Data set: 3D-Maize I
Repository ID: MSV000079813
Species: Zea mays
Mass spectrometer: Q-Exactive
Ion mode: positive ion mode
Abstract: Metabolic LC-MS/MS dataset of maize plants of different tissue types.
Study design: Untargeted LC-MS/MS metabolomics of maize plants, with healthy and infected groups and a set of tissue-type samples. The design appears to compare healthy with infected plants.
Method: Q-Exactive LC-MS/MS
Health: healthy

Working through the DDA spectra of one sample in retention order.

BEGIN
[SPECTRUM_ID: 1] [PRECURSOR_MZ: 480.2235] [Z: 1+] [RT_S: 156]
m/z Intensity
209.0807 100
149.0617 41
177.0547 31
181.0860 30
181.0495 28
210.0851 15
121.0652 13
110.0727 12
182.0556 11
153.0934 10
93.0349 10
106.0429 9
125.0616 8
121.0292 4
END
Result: Ion C24H34NO9+, likely [M+NH4]+ of C24H30O9; structure open.
Peak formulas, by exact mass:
121.0292: C7H5O2+
121.0652: C8H9O+
177.0547: C10H9O3+
181.0495: C9H9O4+
181.0860: C10H13O3+
209.0807: C11H13O4+

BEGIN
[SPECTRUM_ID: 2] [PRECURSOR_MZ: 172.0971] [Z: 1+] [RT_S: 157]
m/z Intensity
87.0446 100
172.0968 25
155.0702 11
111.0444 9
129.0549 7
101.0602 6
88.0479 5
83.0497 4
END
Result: The ion is C8H14NO3+.
Peak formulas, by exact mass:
83.0497: C5H7O+ (loss of C3H7NO2)
87.0446: C4H7O2+ (loss of C4H7NO)
101.0602: C5H9O2+ (loss of C3H5NO)
111.0444: C6H7O2+ (loss of C2H7NO)
129.0549: C6H9O3+ (loss of C2H5N)
155.0702: C8H11O3+ (loss of NH3)
172.0968: precursor

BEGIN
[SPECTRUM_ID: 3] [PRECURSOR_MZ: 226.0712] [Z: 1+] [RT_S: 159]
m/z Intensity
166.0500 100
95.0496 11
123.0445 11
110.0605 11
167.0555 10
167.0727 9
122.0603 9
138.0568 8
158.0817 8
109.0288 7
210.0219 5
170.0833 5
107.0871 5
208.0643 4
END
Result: Ion C10H12NO5+, likely [M+H]+ of C10H11NO5; structure open.
Peak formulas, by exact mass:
95.0496: C6H7O+
109.0288: C6H5O2+
110.0605: C6H8NO+
122.0603: C7H8NO+
123.0445: C7H7O2+
166.0500: C8H8NO3+ (loss of C2H4O2)

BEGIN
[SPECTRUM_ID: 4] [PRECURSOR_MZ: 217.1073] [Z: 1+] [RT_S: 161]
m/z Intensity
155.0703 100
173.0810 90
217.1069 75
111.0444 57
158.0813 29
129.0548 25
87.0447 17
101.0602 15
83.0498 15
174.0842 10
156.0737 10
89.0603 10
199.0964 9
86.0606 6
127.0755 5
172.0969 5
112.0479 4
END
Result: The ion is C10H17O5+.
Peak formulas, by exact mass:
83.0498: C5H7O+
87.0447: C4H7O2+
89.0603: C4H9O2+
101.0602: C5H9O2+
111.0444: C6H7O2+
127.0755: C7H11O2+ (loss of C3H6O3)
129.0548: C6H9O3+ (loss of C4H8O2)
155.0703: C8H11O3+ (loss of C2H6O2)
173.0810: C8H13O4+ (loss of C2H4O)
199.0964: C10H15O4+ (loss of H2O)
217.1069: precursor

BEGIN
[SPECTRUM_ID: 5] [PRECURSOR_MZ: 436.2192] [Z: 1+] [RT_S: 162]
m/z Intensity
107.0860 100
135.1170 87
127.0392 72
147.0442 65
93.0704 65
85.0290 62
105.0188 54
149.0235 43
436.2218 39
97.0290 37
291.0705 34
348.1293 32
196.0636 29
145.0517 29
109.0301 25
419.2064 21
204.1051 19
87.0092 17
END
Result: The ion is C19H34NO10+.
Peak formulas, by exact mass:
85.0290: C4H5O2+
93.0704: C7H9+
97.0290: C5H5O2+
105.0188: C3H5O4+
107.0860: C8H11+
127.0392: C6H7O3+
135.1170: C10H15+
147.0442: C9H7O2+
149.0235: C8H5O3+
291.0705: C11H15O9+
348.1293: C14H22NO9+ (loss of C5H12O)
436.2218: precursor

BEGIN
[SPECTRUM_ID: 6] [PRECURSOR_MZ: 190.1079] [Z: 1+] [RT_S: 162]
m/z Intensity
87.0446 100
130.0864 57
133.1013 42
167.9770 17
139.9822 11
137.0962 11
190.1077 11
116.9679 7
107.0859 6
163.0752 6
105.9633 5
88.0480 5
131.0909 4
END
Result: The ion is C8H16NO4+.
Peak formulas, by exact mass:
87.0446: C4H7O2+
130.0864: C6H12NO2+ (loss of C2H4O2)
190.1077: precursor

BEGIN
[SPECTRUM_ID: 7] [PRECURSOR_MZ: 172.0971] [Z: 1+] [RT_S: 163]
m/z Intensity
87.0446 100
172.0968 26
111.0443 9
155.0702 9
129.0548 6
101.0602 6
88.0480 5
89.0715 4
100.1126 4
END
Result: The ion is C8H14NO3+.
Peak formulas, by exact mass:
87.0446: C4H7O2+ (loss of C4H7NO)
100.1126: C6H14N+ (loss of C2O3)
101.0602: C5H9O2+ (loss of C3H5NO)
111.0443: C6H7O2+ (loss of C2H7NO)
129.0548: C6H9O3+ (loss of C2H5N)
155.0702: C8H11O3+ (loss of NH3)
172.0968: precursor

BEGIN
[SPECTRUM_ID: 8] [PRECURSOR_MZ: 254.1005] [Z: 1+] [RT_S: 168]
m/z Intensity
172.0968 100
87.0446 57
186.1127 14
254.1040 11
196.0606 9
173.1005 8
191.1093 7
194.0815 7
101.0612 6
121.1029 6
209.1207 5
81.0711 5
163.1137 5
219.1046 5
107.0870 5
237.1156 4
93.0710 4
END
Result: Ion C10H17NNaO5+, likely [M+Na]+ of C10H17NO5; structure open. This ion alone may not settle the call.
Peak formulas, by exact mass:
87.0446: C4H7O2+
93.0710: C7H9+
172.0968: C8H14NO3+ (loss of C2H3NaO2)
186.1127: C9H16NO3+ (loss of CHNaO2)
194.0815: C10H12NO3+ (loss of H5NaO2)

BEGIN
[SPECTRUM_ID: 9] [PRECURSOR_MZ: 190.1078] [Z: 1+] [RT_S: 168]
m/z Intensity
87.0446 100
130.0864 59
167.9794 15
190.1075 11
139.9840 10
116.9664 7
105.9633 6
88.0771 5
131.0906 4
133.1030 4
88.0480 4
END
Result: The ion is C8H16NO4+.
Peak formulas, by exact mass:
87.0446: C4H7O2+
130.0864: C6H12NO2+ (loss of C2H4O2)
190.1075: precursor

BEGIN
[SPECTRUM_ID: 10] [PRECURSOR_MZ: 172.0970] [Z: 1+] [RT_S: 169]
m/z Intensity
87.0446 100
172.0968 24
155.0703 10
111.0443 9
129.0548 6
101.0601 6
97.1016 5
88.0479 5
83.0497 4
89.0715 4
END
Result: The ion is C8H14NO3+.
Peak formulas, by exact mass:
83.0497: C5H7O+ (loss of C3H7NO2)
87.0446: C4H7O2+ (loss of C4H7NO)
97.1016: C7H13+ (loss of CHNO3)
101.0601: C5H9O2+ (loss of C3H5NO)
111.0443: C6H7O2+ (loss of C2H7NO)
129.0548: C6H9O3+ (loss of C2H5N)
155.0703: C8H11O3+ (loss of NH3)
172.0968: precursor

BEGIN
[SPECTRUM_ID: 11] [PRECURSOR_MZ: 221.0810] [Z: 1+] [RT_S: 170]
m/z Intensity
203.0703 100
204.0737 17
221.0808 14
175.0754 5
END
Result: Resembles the [M+H]+ spectrum of Citrinin (CC1=c2c(C)c(O)c(C(=O)O)c(O)c2=COC1C, m/z 251.0914); the precursor differs by -CH2O. So [M+H]+ of C12H12O4. The link is tentative.
Peak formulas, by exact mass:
175.0754: C11H11O2+ (loss of CH2O2)
203.0703: C12H11O3+ (loss of H2O)
221.0808: precursor

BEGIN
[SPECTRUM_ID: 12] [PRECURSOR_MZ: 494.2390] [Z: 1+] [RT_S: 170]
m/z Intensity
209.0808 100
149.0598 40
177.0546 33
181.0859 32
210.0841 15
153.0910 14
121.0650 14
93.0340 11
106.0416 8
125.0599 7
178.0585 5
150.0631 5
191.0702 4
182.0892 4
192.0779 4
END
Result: Ion C25H36NO9+, likely [M+NH4]+ of C25H32O9; structure open.
Ranked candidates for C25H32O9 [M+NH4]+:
12% COc1cc(C(OC(C)=O)C(C)Oc2c(OC)cc(C=CCO)cc2OC)cc(OC)c1OC
88% none of these
Peak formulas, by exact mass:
93.0340: C6H5O+
121.0650: C8H9O+
125.0599: C7H9O2+
149.0598: C9H9O2+
153.0910: C9H13O2+
177.0546: C10H9O3+
181.0859: C10H13O3+
191.0702: C11H11O3+
209.0808: C11H13O4+
